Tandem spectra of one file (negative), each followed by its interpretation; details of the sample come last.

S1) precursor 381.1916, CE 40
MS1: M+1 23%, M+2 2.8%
57.0348 3
59.0139 22 C2H3O2-
68.9980 1
71.0140 11 C3H3O2-
72.9930 2
75.0087 10 C2H3O3-
78.9589 3
83.0140 1
85.0295 16 C4H5O2-
87.0089 6 C3H3O3-
89.0247 4
95.0136 3
96.9596 2
99.0090 9 C4H3O3-
103.0035 3
113.0245 33 C5H5O3-
115.0036 3
117.0191 5 C4H5O4-
129.0188 2
152.9957 3
157.0139 2
175.0248 11 C6H7O6-
201.0712 8
202.0557 2
202.0788 27
203.0868 21
205.1598 100 C14H21O-
363.1815 2
373.6604 1
381.1912 53 C20H29O7- precursor
C20H29O7-; most likely C20H30O7 as [M-H]-. No structure assigned. Estimated probability 0.91. Eluted at 0.6 min.

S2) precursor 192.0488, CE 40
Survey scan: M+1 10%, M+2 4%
71.9914 8 C2H2NS-
74.0070 100 C2H4NS-
117.0348 2
192.0490 3 C10H10NOS- precursor
C10H10NOS-; most likely C10H11NOS as [M-H]-. No structure assigned. Estimated probability 0.97. Eluted at 0.6 min.
Candidates for C10H11NOS [M-H]-, with the chance of each: N-ethanethioyl-2-phenylacetamide, CC(=S)NC(=O)Cc1ccccc1, p=0.20 | O=C(Cc1ccccc1)NC=CS (in silico), p=0.10 | none of these, p=0.70

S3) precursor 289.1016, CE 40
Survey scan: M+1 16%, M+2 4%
58.0187 1
71.9915 5 C2H2NS-
74.0070 100 C2H4NS-
128.0543 1
158.0610 1
171.0598 35 C7H11N2OS-
192.0488 33 C10H10NOS-
201.0718 8
202.0788 39
202.9778 1
203.0871 33
289.1024 4 C15H17N2O2S- precursor
C15H17N2O2S-; most likely C15H18N2O2S as [M-H]-. No structure assigned. Estimated probability 0.86. Eluted at 0.6 min.
Candidates for C15H18N2O2S [M-H]-, with the chance of each: CC1(C)CN2C(=O)C(NC(=O)Cc3ccccc3)C2S1 (in silico), p=0.16 | none of these, p=0.84

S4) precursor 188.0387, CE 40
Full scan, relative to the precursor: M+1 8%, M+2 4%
61.9886 4
79.9574 70
80.0509 12 C5H6N-
80.9652 18 HO3S-
106.9807 16 C2H3O3S-
141.8685 10
159.8782 4
188.0387 100 C7H10NO3S- precursor
C7H10NO3S-; most likely C7H11NO3S as [M-H]-. No structure assigned. Estimated probability 0.98. Eluted at 0.6 min.
Candidates for C7H11NO3S [M-H]-, with the chance of each: O=S(=O)(O)CCN1C=CC=CC1, p=0.23 | none of these, p=0.77

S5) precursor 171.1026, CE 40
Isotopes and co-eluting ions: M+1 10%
59.0139 5 C2H3O2-
71.0505 7 C4H7O-
74.0070 13
75.0798 3
99.0823 5 C6H11O-
127.1129 17 C8H15O-
145.0270 5
153.0929 4 C9H13O2-
171.1028 100 C9H15O3- precursor
C9H15O3-; most likely C9H16O3 as [M-H]-. No structure assigned. Estimated probability 0.96. Eluted at 0.6 min.

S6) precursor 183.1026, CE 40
57.0346 100 C3H5O-
139.1132 57 C9H15O-
183.1025 95 C10H15O3- precursor
C10H15O3-; most likely C10H16O3 as [M-H]-. No structure assigned. Estimated probability 0.90. Eluted at 0.6 min.

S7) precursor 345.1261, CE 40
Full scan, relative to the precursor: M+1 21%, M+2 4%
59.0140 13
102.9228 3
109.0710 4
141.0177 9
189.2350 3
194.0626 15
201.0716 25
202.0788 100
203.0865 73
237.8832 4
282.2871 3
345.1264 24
Ion C19H22O4P-; neutral C19H23O4P, RDBE 9; structure open. Eluted at 1.0 min.

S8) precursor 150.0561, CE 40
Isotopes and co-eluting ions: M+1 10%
92.0503 1
107.0376 8 C6H5NO-•
110.0612 3
120.0454 1
121.0534 15 C7H7NO-•
122.0611 49 C7H8NO-
135.0325 4
148.0405 1
150.0561 100 C8H8NO2- precursor
The ion is C8H8NO2-. Estimated probability 1.00. Eluted at 1.0 min.

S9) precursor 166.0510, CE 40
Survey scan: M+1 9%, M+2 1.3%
92.0505 5 C6H6N-
94.0299 1 C5H4NO-
108.0456 100 C6H6NO-
120.0455 4 C7H6NO-
123.0334 2
136.0406 10 C7H6NO2-
138.0562 90 C7H8NO2-
166.0511 72 C8H8NO3- precursor
[M-H]-, C8H9NO3, Cc1ncc(CO)c(C=O)c1O, Pyridoxal [level 2]. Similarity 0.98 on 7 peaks. Eluted at 1.0 min.

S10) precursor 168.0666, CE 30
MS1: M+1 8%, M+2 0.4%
92.0508 1 C6H6N-
107.0378 3
108.0456 11 C6H6NO-
110.0610 2 C6H8NO-
120.0456 1
121.0534 8
122.0613 46 C7H8NO-
135.0328 4
138.0562 19 C7H8NO2-
148.0399 1
150.0562 100 C8H8NO2-
166.0511 27
168.0668 51 C8H10NO3- precursor
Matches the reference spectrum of pyridoxine. Formula C8H11NO3, ion [M-H]-, structure Cc1ncc(CO)c(CO)c1O. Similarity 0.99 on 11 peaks. Eluted at 1.0 min.

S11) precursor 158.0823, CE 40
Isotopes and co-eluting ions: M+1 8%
61.9885 46
114.0927 27 C6H12NO-
116.9288 43
130.0871 14 C6H12NO2-
158.0813 100 C7H12NO3- precursor
The ion is C7H12NO3-. Estimated probability 0.96. Eluted at 1.1 min.

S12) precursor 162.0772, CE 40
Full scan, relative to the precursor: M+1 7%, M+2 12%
58.0301 6 C2H4NO-
59.0138 100 C2H3O2-
60.9662 5
65.9978 7 C3NO-
70.0298 32 C3H4NO-
72.0455 28 C3H6NO-
88.0405 9 C3H6NO2-
96.0455 10 C5H6NO-
112.0405 10 C5H6NO2-
114.0566 33 C5H8NO2-
115.9207 80
117.9291 26
120.0667 68 C4H10NO3-
144.0665 26 C6H10NO3-
162.0771 40 C6H12NO4- precursor
C6H12NO4-; most likely C6H13NO4 as [M-H]-. No structure assigned. Estimated probability 0.93. Eluted at 1.1 min.

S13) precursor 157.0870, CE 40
57.0347 9 C3H5O-
59.0139 82 C2H3O2-
97.0659 22 C6H9O-
112.9225 48
113.0971 24 C7H13O-
139.0762 14 C8H11O2-
157.0872 100 C8H13O3- precursor
The ion is C8H13O3-. Estimated probability 1.00. Eluted at 1.1 min.

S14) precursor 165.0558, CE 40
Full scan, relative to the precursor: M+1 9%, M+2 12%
72.9933 28 C2HO3-
119.0504 31 C8H7O-
147.0453 100 C9H7O2-
149.0094 43
165.0553 37 C9H9O3- precursor
The ion is C9H9O3-. Estimated probability 1.00. Eluted at 1.1 min.

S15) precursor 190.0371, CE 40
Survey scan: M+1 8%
92.0258 9 C4H2N3-
119.0367 19 C5H3N4-
147.0310 78
148.0151 12
165.9939 6
190.0370 100 C7H4N5O2- precursor
C7H4N5O2-; most likely C7H5N5O2 as [M-H]-. No structure assigned. Class: Pteridines and derivatives. Estimated probability 0.95. Eluted at 1.4 min.
Candidates for C7H5N5O2 [M-H]-, with the chance of each: 2-amino-4-oxo-1H-pteridine-6-carbaldehyde, Nc1nc(=O)c2nc(C=O)cnc2[nH]1, p=0.35 | 7-amino-8H-pyrazino[2,3-e][1,3]diazepine-5,9-dione, Nc1nc(=O)c2nccnc2c(=O)[nH]1, p=0.09 | ADG, NC(=O)C1=C2C(=O)N=C(N)N=C2N=C1, p=0.04 | 2-amino-7-methylpteridine-4,6-dione, CC1=NC2=NC(N)=NC(=O)C2=NC1=O, p=0.04 | none of these, p=0.48

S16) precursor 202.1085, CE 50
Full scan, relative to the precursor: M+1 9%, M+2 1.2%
59.0139 100 C2H3O2-
61.9883 17
90.8990 11
99.9257 14
116.9288 51
130.0871 16 C6H12NO2-
158.1192 20 C8H16NO2-
202.1081 53 C9H16NO4- precursor
The ion is C9H16NO4-. Estimated probability 0.99. Eluted at 1.5 min.

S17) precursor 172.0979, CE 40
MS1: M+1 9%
61.9883 25
83.9310 15
125.8924 23
130.0874 100 C6H12NO2-
154.9467 18
172.0984 38 C8H14NO3- precursor
The ion is C8H14NO3-. Estimated probability 1.00. Eluted at 1.6 min.

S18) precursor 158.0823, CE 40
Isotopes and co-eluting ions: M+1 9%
61.9886 23
74.0249 8 C2H4NO2-
114.0928 14 C6H12NO-
116.9292 13
158.0823 100 C7H12NO3- precursor
The ion is C7H12NO3-. Estimated probability 1.00. Eluted at 1.7 min.

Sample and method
Instrument: Thermo Orbitrap Exploris 120
Preparation in this study: Cells extracted with cold 80% methanol, sonicated, dried and reconstituted. HILIC (Z-HILIC) LC with Orbitrap Exploris 120, negative ESI, full scan m/z 70-1050 at 120000 resolution, data-dependent MS2.
Run type: pooled QC
Run details: chromatography: HILIC; Atlantis Premier BEH Z-HILIC Column (2.1 × 100 mm, 1.7 μm); material: Tumor cells
Dataset: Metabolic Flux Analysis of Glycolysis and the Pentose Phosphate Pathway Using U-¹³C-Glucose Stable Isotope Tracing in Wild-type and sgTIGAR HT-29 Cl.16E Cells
